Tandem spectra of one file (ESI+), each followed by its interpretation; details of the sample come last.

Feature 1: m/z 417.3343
137.0590 999 C8H9O2+
417.3355 503 C27H45O3+ precursor
177.0905 80 C11H13O2+
399.3239 68 C27H43O2+ (loss of H2O)
138.0618 59
123.0423 37
293.2823 32
415.3163 31
397.3051 30
109.1001 27
191.1065 26
151.0733 26
400.3610 26
81.0703 24
415.2273 22
297.1904 21
-> The ion is C27H45O3+. Confidence 0.98. It comes off at 8.6 min.

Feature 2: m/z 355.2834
263.2354 999 C18H31O+ (loss of C3H8O3)
245.2246 522 C18H29+
337.2728 515 C21H37O3+ (loss of H2O)
81.0696 172 C6H9+
95.0850 170 C7H11+
355.2833 153 C21H39O4+ precursor
264.2393 148
123.1163 127 C9H15+
149.1303 102
338.2759 96
133.0997 93 C10H13+
121.1003 91 C9H13+
109.1012 91 C8H13+
161.1314 86 C12H17+
135.1171 84 C10H15+
246.2270 79
137.1324 70 C10H17+
163.1458 65
165.1625 65 C12H21+
179.1788 64 C13H23+
151.1475 63 C11H19+
175.1463 63 C13H19+
-> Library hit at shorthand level: MG 18:2 | C21H38O4 | [M+H]+. (monoacylglycerol). It comes off at 8.7 min.

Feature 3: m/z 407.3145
389.3041 999 C25H41O3+ (loss of H2O)
123.0433 859 C7H7O2+
407.3149 712 C25H43O4+ precursor
390.3084 178
361.3090 98 C24H41O2+ (loss of CH2O2)
124.0461 53
137.0591 45 C8H9O2+
405.2978 37
81.0717 36
163.0746 36
391.3050 32
137.1320 30
111.0406 27
183.0407 24
151.1492 20
-> C25H43O4+; most likely C25H42O4 as [M+H]+. No structure assigned. Confidence 0.98. It comes off at 9.0 min.
Candidates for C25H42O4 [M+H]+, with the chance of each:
  10% O=C(O)CCCCCCCCCCCCCCCCCCc1cc(O)cc(O)c1 (in silico)
  90% none of these

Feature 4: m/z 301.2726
219.2088 999 C16H27+ (loss of C2H10O3)
237.2214 963 C16H29O+ (loss of C2H8O2)
255.2305 955 C16H31O2+ (loss of C2H6O)
283.2630 550 C18H35O2+ (loss of H2O)
153.1259 473 C10H17O+
163.1471 317 C12H19+
125.0953 313 C8H13O+
95.0847 297 C7H11+
220.2102 285
139.1172 265
199.1683 265 C12H23O2+
83.0830 253
272.2933 249
149.1361 233
161.1309 217 C12H17+
93.0687 197 C7H9+
111.0790 197 C7H11O+
97.0701 193
167.1428 189
219.1842 185
111.1190 173
195.1753 169
-> The ion is C18H37O3+. Confidence 0.98. It comes off at 9.0 min.
Candidates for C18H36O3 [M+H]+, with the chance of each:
  14% ethyl 9-hydroxyhexadecanoate, CCCCCCCC(O)CCCCCCCC(=O)OCC
  4% ethyl 11-hydroxyhexadecanoate, CCCCCC(O)CCCCCCCCCC(=O)OCC
  82% none of these

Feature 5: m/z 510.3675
142.0251 999 C2H9NO4P+
369.3489 490 C27H45+
365.3181 264
370.3555 123
147.1147 102
175.1463 96 C13H19+
145.0465 67
135.1171 63 C10H15+
366.3238 63
215.1767 62 C16H23+
161.1314 53 C12H17+
163.1489 52
121.0980 49
95.0865 41
177.1634 41
149.1307 40 C11H17+
123.1150 37 C9H15+
229.1908 35
83.0871 33
133.1009 30 C10H13+
243.2124 28
205.1942 27
-> Level 3: C29H52NO4P | [M+H]+ | CC(C)CCCC(C)C1CCC2C3CC=C4CC(OP(=O)(O)OCCN)CCC4(C)C3CCC12C or isomer. It comes off at 9.0 min.

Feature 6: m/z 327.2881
281.2468 999 C18H33O2+ (loss of C2H6O)
263.2364 896 C18H31O+ (loss of C2H8O2)
245.2253 713 C18H29+ (loss of C2H10O3)
327.2859 481 C20H39O3+ precursor
83.0854 416 C6H11+
97.1002 361 C7H13+
95.0853 350 C7H11+
135.1164 346 C10H15+
111.1168 310 C8H15+
123.1167 252 C9H15+
121.1025 226
282.2475 213
149.1317 197 C11H17+
109.0991 195
309.2807 184
179.1403 181
133.1011 172 C10H13+
151.1098 164 C10H15O+
125.1307 157 C9H17+
81.0689 156 C6H9+
175.1485 155
199.1670 136 C12H23O2+
-> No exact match. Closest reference: FA 18:2 ethyl ester ([M+H]+ 309.2788), shifted by +18.0106 (+H2O). Ion formula C20H39O3+. Suggests water added: a hydrated form, or a less dehydrated ion of the same compound. The link is tentative. It comes off at 9.3 min.

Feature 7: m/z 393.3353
375.3242 999 C25H43O2+ (loss of H2O)
123.0428 511 C7H7O2+
376.3247 152
124.0462 127
377.3324 62
393.3338 59 C25H45O3+ precursor
151.0764 30
85.0999 30
207.1342 27
249.1599 24
165.0970 23
267.1736 22
113.1315 21
149.0865 21
189.1651 21
391.3540 21
-> C25H45O3+; most likely C25H44O3 as [M+H]+. No structure assigned. Confidence 0.90. It comes off at 9.3 min.

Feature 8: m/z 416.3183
416.3186 999 C23H46NO3S+ precursor
398.3071 260 C23H44NO2S+ (loss of H2O)
88.0752 171 C4H10NO+
283.2444 132 C18H35S+
414.3271 104
106.0856 79 C4H12NO2+
149.0964 79
399.3120 75
150.0989 56
380.2979 52 C23H42NOS+ (loss of 2 H2O)
339.2852 48 C21H39O3+ (loss of C2H7NS)
284.2466 44
394.2984 43
95.0873 38
97.0997 25 C7H13+
81.0335 22 C5H5O+
151.0922 22
339.2231 20
350.3030 20 C22H40NO2+ (loss of CH6OS)
310.1100 20
413.7831 20
394.2085 19
-> The ion is C23H46NO3S+. Confidence 0.90. It comes off at 9.4 min.

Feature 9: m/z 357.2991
265.2516 999 C18H33O+ (loss of C3H8O3)
339.2892 599 C21H39O3+ (loss of H2O)
247.2414 270 C18H31+
357.2977 216 C21H41O4+ precursor
121.1007 159 C9H13+
135.1162 150 C10H15+
266.2553 147
340.2918 136
97.1003 124 C7H13+
95.0844 120 C7H11+
83.0848 109 C6H11+
81.0688 102 C6H9+
149.1309 91 C11H17+
109.1004 63 C8H13+
111.1174 53
151.1463 52 C11H19+
248.2432 51
283.2599 51 C18H35O2+ (loss of C3H6O2)
165.1626 47 C12H21+
163.1449 45
107.0832 44
177.1609 41
-> C21H40O4, seen as [M+H]+: MG 18:1. Belongs to monoacylglycerol. It comes off at 9.5 min.

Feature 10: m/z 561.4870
263.2361 999 C18H31O+
561.4847 678 C36H65O4+ precursor
281.2472 391 C18H33O2+
97.1012 365 C7H13+
559.3940 309
245.2256 307 C18H29+
83.0860 235 C6H11+
197.1522 206 C12H21O2+
125.1296 193
165.1243 189
179.1414 161 C12H19O+
193.1585 157 C13H21O+
145.0875 156
111.1188 147
543.4868 144
133.0994 141 C10H13+
264.2424 136
151.1473 135 C11H19+
385.2604 124
151.1107 123 C10H15O+
171.1366 101 C10H19O2+
169.1171 100
-> The ion is C36H65O4+. Class: Fatty Acyls. Confidence 1.00. It comes off at 9.6 min.

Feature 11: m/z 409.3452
409.3445 999 C29H45O+ precursor
245.1884 160 C17H25O+
219.1740 122 C15H23O+
259.2024 120 C18H27O+
123.1148 101
109.1025 93
201.1618 86 C15H21+
205.1578 85 C14H21O+
139.1132 84
159.1171 83
327.2680 79 C23H35O+ (loss of C6H10)
391.3359 77 C29H43+ (loss of H2O)
95.0864 74
203.1812 72
149.1302 71
133.1007 71 C10H13+
177.1624 69 C13H21+
227.1778 69 C17H23+
187.1474 67 C14H19+
161.1310 62 C12H17+
285.2175 61
163.1493 60
-> The ion is C29H45O+. Confidence 0.99. It comes off at 9.7 min.

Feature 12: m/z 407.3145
361.2728 999 C23H37O3+ (loss of C2H6O)
407.3143 780 C25H43O4+ precursor
123.0429 573 C7H7O2+
362.2747 241
333.2787 102 C22H37O2+ (loss of C3H6O2)
111.0452 49
109.1009 46 C8H13+
149.0617 39
124.0478 36
151.0734 36
389.3048 34
137.0589 33
163.0760 31
121.1012 29
217.1923 28
81.0697 24
343.2617 24
95.0866 21
-> C25H43O4+; most likely C25H42O4 as [M+H]+. No structure assigned. Confidence 0.95. It comes off at 9.8 min.

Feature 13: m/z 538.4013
142.0255 999 C2H9NO4P+
397.3813 371 C29H49+
398.3853 123
147.1144 65
135.1144 61
161.1325 51 C12H17+
175.1475 51 C13H19+
189.1593 42
410.3499 38
538.4053 38 C31H57NO4P+ precursor
143.0301 34
409.3430 34
149.1332 32
109.1000 30
203.1783 29
536.4070 29
215.1737 25
389.3463 23
535.2826 22
119.0868 21
163.1449 21
-> C31H57NO4P+; most likely C31H56NO4P as [M+H]+. No structure assigned. Class: Steroids and steroid derivatives. Confidence 0.74. It comes off at 9.9 min.
Candidates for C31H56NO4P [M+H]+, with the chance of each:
  30% CCC(CCC(C)C1CCC2C3CC=C4CC(OP(=O)(O)OCCN)CCC4(C)C3CCC12C)C(C)C
  70% none of these

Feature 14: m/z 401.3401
137.0585 999 C8H9O2+
399.3111 308
177.0901 278 C11H13O2+
401.3407 175 C27H45O2+ precursor
191.1053 97 C12H15O2+
163.0743 73 C10H11O2+
138.0625 57
151.0744 52 C9H11O2+
125.1332 34
319.2577 31
165.0892 26
193.1239 25
178.0923 25
97.1009 24
277.2231 23
263.2708 22
219.1387 21
111.1159 21
-> The ion is C27H45O2+. Class: Prenol lipids. Confidence 0.99. It comes off at 10.0 min.
Candidates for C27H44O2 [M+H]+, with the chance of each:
  30% CC(=CCCC1(C)CCc2cc(O)cc(C)c2O1)CCCC(C)CCCC(C)C
  70% none of these

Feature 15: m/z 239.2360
95.0850 999 C7H11+
85.1017 761 C6H13+
109.0996 539 C8H13+
239.2328 411 C16H31O+ precursor
81.0677 390
123.1154 306 C9H15+
83.0861 286 C6H11+
97.1011 145 C7H13+
99.1119 132
115.9634 130
110.1042 106
221.2213 95
126.0562 90
151.1461 73
231.0485 73
158.9851 66
179.1822 66
141.1630 62 C10H21+ (loss of C6H10O)
155.1749 62
161.0980 62
169.1963 55
179.9891 55
-> The ion is C16H31O+. Class: Fatty Acyls. May be an in-source fragment. Confidence 1.00. It comes off at 10.0 min.

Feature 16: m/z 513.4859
239.2355 999 C16H31O+
257.2468 649 C16H33O2+
275.2552 239 C16H35O3+
240.2392 162
258.2490 131
95.0846 97 C7H11+
97.1015 70 C7H13+
109.1006 67 C8H13+
276.2628 64
81.0700 61 C6H9+
85.1008 56 C6H13+
123.1169 53 C9H15+
511.3450 49
221.2250 44 C16H29+
83.0853 41 C6H11+
511.4314 36
510.4309 33
137.1339 26
125.1293 26
151.1476 24
-> The ion is C32H65O4+. Class: Fatty Acyls. Confidence 1.00. It comes off at 10.1 min.

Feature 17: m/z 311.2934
311.2927 999 C20H39O2+ precursor
265.2512 493 C18H33O+ (loss of C2H6O)
247.2392 343 C18H31+ (loss of C2H8O2)
97.0999 193 C7H13+
135.1146 169
83.0850 161 C6H11+
149.1347 154
121.1001 149 C9H13+
270.2760 131
266.2567 128
95.0860 127 C7H11+
97.0651 102 C6H9O+
109.0998 98 C8H13+
81.0692 90 C6H9+
111.1172 85 C8H15+
177.1611 82
123.1173 68
163.1488 65
191.1802 64
151.1461 63
111.0823 63
248.2454 62
-> C20H39O2+; most likely C20H38O2 as [M+H]+. No structure assigned. Class: Fatty Acyls. Confidence 0.95. It comes off at 10.1 min.

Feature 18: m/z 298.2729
257.2458 999 C16H33O2+ (loss of C2H3N)
239.2365 445 C16H31O+ (loss of C2H5NO)
275.2565 271
258.2494 166
81.0708 93
83.0849 90 C6H11+
89.0590 60
103.0748 56 C5H11O2+
85.1013 52 C6H13+
240.2383 52
97.1024 50
95.0841 47 C7H11+
276.2623 42
109.1027 35
123.1182 32
275.2085 30
257.1894 25
101.0592 24
131.1052 24
145.1225 23
228.2294 23
111.1147 21
-> The ion is C18H36NO2+. Confidence 0.95. It comes off at 10.1 min.

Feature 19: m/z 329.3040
311.2937 999 C20H39O2+ (loss of H2O)
265.2522 354 C18H33O+ (loss of C2H8O2)
247.2415 254 C18H31+ (loss of C2H10O3)
312.2962 206
135.1165 131 C10H15+
121.0996 128 C9H13+
97.1004 108 C7H13+
149.1322 87 C11H17+
83.0846 77 C6H11+
95.0855 73 C7H11+
266.2569 65
111.1161 64 C8H15+
81.0698 59 C6H9+
248.2450 53
109.1010 52 C8H13+
163.1483 52 C12H19+
107.0858 47 C8H11+
139.1114 44 C9H15O+
177.1631 40 C13H21+
313.3004 33
123.1162 32 C9H15+
97.0655 30
-> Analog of MG 18:1; mass difference -27.9949, -CO. Likely C20H40O3, observed as [M+H]+. The scaffold is a hypothesis. It comes off at 10.1 min.

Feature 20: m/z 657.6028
311.2934 999 C20H39O2+
312.2974 192
265.2520 137 C18H33O+
247.2405 113 C18H31+
329.3024 48 C20H41O3+
135.1172 33
121.1004 21
266.2580 21
149.1319 21
-> The ion is C40H81O6+. Class: Fatty Acyls. Confidence 0.99. It comes off at 10.1 min.

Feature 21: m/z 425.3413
425.3415 999 C29H45O2+ precursor
407.3295 697 C29H43O+ (loss of H2O)
201.1628 300 C15H21+
409.3413 281
215.1773 249 C16H23+
163.1462 225 C12H19+
187.1460 218 C14H19+
161.1317 212 C12H17+
177.1608 193
175.1465 192 C13H19+
193.1556 190
408.3349 183
331.2131 154
159.1152 145 C12H15+
119.0854 143 C9H11+
183.0411 143
423.3593 137
149.1303 136
245.1880 135 C17H25O+
173.1310 125 C13H17+
205.1562 124 C14H21O+
155.0143 123
-> The ion is C29H45O2+. Confidence 1.00. It comes off at 10.1 min.

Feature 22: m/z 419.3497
177.0895 999 C11H13O2+
137.0589 941 C8H9O2+
403.3538 572
123.0429 478 C7H7O2+
401.3411 268 C27H45O2+ (loss of H2O)
191.1068 266 C12H15O2+
417.2961 253
419.3457 210 C27H47O3+ precursor
404.3567 198
163.0735 121 C10H11O2+
178.0951 114
417.3684 88
400.3296 76
402.3494 68
95.0844 66 C7H11+
151.0715 65
125.1296 52
399.3019 52
123.1168 51 C9H15+
233.1505 46
193.1148 44
111.1145 40
-> Tentative composition C27H47O3+. Confidence 0.58. It comes off at 10.2 min.

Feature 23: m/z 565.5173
265.2509 999 C18H33O+
283.2608 769 C18H35O2+
247.2418 241 C18H31+
284.2654 148
266.2542 133
547.5065 133 C36H67O3+ (loss of H2O)
529.4995 133
135.1160 124 C10H15+
149.1318 92 C11H17+
97.1008 90 C7H13+
139.1108 89 C9H15O+
121.1012 80 C9H13+
248.2446 63
83.0855 62 C6H11+
95.0846 58 C7H11+
123.1159 50 C9H15+
163.1478 50 C12H19+
548.5157 50
199.1689 46 C12H23O2+
85.1023 45
185.1538 45 C11H21O2+
111.0795 41 C7H11O+
-> The ion is C36H69O4+. Class: Fatty Acyls. Confidence 1.00. It comes off at 10.3 min.

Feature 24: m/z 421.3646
123.0431 999 C7H7O2+
403.3560 370 C27H47O2+ (loss of H2O)
375.2870 322
421.3600 191
404.3613 96
376.2932 47
419.3351 47
137.0608 46
347.2904 43 C23H39O2+ (loss of C4H10O)
155.0117 40
183.0400 34
124.0462 32
405.3598 30
235.1667 27
291.2296 26
333.2779 21
151.0727 21
-> C27H49O3+; most likely C27H48O3 as [M+H]+. No structure assigned. Class: Fatty Acyls. Confidence 0.98. It comes off at 10.3 min.

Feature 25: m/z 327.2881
299.2564 999 C18H35O3+ (loss of C2H4)
141.1260 322 C9H17O+
327.2880 273 C20H39O3+ precursor
300.2614 251
97.1015 145 C7H13+
83.0859 140 C6H11+
281.2491 138
123.1152 136 C9H15+
169.1591 126
263.2346 113 C18H31O+ (loss of C2H8O2)
245.2233 101 C18H29+ (loss of C2H10O3)
253.2533 91
325.3266 86
81.0704 71 C6H9+
167.1426 67 C11H19O+
264.2386 67
107.0872 65
285.2664 61
284.2642 56
135.1156 55 C10H15+
137.1335 52
325.1599 52
-> C20H39O3+; most likely C20H38O3 as [M+H]+. No structure assigned. Confidence 0.95. It comes off at 10.3 min.
Candidates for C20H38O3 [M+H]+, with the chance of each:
  25% ethyl 10-oxooctadecanoate, CCCCCCCCC(=O)CCCCCCCCC(=O)OCC
  75% none of these

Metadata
Sample origin: Mus musculus
Acquired on: Bruker impact HD (Q-TOF)
Preparation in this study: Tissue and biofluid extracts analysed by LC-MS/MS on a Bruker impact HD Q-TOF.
Time: embryonic day 17.5
Material: feces
Treatment: poly(I:C) (maternal immune stimulation)
Title: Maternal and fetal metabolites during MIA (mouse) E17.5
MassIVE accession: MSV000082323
